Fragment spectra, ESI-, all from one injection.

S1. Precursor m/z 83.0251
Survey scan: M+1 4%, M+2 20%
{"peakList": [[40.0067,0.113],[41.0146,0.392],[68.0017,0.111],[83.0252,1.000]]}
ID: C3H3N2O-; most likely C3H4N2O as [M-H]-. No structure assigned. RT = 5.9 min Energy setting: 77.
Peaks:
  68.0017 C2N2O-•
  83.0252 C3H3N2O- (precursor)
Ranked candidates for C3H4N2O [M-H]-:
  N-cyanoacetamide, CC(=O)NC#N: 43%
  other: 57%

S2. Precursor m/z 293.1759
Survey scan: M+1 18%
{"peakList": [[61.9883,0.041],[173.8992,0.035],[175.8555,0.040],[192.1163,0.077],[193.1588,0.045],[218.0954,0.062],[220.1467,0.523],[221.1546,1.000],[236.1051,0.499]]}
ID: Not annotated. RT = 5.7 min Energy setting: 77.

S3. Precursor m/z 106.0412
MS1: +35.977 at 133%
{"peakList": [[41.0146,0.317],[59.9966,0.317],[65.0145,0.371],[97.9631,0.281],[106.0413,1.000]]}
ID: C5H4N3-; most likely C5H5N3 as [M-H]-. No structure assigned. RT = 5.9 min Energy setting: 77.
Peaks:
  65.0145 C3HN2- loss of C2H3N
  106.0413 C5H4N3- (precursor)

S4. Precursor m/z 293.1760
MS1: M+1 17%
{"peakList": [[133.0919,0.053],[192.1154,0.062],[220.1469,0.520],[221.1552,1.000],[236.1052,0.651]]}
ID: Level 4: C17H25O4-. RT = 5.8 min Energy setting: 77.
Peaks:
  220.1469 C14H20O2-•
  221.1552 C14H21O2- loss of C3H4O2
  236.1052 C13H16O4-•

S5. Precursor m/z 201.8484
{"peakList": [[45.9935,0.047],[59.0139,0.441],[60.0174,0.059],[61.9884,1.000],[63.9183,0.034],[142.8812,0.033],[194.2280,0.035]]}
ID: Not annotated. RT = 5.9 min Energy setting: 77.

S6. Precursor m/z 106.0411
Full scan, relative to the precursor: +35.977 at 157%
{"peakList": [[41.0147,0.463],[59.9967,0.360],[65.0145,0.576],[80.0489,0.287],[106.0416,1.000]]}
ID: C5H4N3-; most likely C5H5N3 as [M-H]-. No structure assigned. RT = 5.7 min Energy setting: 77.
Peaks:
  65.0145 C3HN2- loss of C2H3N
  106.0416 C5H4N3- (precursor)

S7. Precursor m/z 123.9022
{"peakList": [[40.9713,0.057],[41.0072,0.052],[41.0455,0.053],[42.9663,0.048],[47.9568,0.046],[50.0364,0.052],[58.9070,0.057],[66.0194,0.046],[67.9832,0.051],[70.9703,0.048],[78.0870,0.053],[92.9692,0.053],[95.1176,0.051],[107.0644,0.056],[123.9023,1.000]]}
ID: No confident match or formula. RT = 6.0 min Energy setting: 77.

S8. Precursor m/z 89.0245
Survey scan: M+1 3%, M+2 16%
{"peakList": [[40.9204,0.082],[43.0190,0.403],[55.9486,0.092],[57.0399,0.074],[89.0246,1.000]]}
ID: The ion is C3H5O3-. RT = 6.0 min Energy setting: 77.
Peaks:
  43.0190 C2H3O- loss of CH2O2
  89.0246 C3H5O3- (precursor)

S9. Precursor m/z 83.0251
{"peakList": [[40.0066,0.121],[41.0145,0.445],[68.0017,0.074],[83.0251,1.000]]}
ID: C3H3N2O-; most likely C3H4N2O as [M-H]-. No structure assigned. RT = 5.7 min Energy setting: 77.
Peaks:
  68.0017 C2N2O-•
  83.0251 C3H3N2O- (precursor)
Ranked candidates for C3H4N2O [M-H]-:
  N-cyanoacetamide, CC(=O)NC#N: 43%
  other: 57%

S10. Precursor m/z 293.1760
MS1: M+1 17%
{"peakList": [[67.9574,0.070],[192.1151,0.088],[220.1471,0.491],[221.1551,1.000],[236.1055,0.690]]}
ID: The ion is best explained as C17H25O4-. RT = 5.8 min Energy setting: 77.
Peaks:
  220.1471 C14H20O2-•
  221.1551 C14H21O2- loss of C3H4O2
  236.1055 C13H16O4-•

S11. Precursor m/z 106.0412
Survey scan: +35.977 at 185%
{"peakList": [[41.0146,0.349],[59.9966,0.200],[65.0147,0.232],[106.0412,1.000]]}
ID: C5H4N3-; most likely C5H5N3 as [M-H]-. No structure assigned. RT = 5.6 min Energy setting: 77.
Peaks:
  65.0147 C3HN2- loss of C2H3N
  106.0412 C5H4N3- (precursor)

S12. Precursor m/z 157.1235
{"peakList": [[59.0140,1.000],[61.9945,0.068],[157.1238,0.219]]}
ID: The ion is C9H17O2-. RT = 5.9 min Energy setting: 77.
Peaks:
  59.0140 C2H3O2- loss of C7H14
  157.1238 C9H17O2- (precursor)
Ranked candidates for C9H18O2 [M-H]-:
  Heptyl acetate, CCCCCCCOC(C)=O: 12%
  other: 88%

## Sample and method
Organism or sample type: Escherichia coli
MS platform: Thermo Orbitrap Exploris 240
Preparation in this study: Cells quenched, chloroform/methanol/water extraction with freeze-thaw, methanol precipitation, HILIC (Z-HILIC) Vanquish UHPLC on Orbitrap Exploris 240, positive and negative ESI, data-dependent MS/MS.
Dose: 4x MIC
Strain: clinical isolate
Time: 2 h
Material: bacterial cell pellet
Sample metadata: sample source: E coli bacteria medium supernatant
Title: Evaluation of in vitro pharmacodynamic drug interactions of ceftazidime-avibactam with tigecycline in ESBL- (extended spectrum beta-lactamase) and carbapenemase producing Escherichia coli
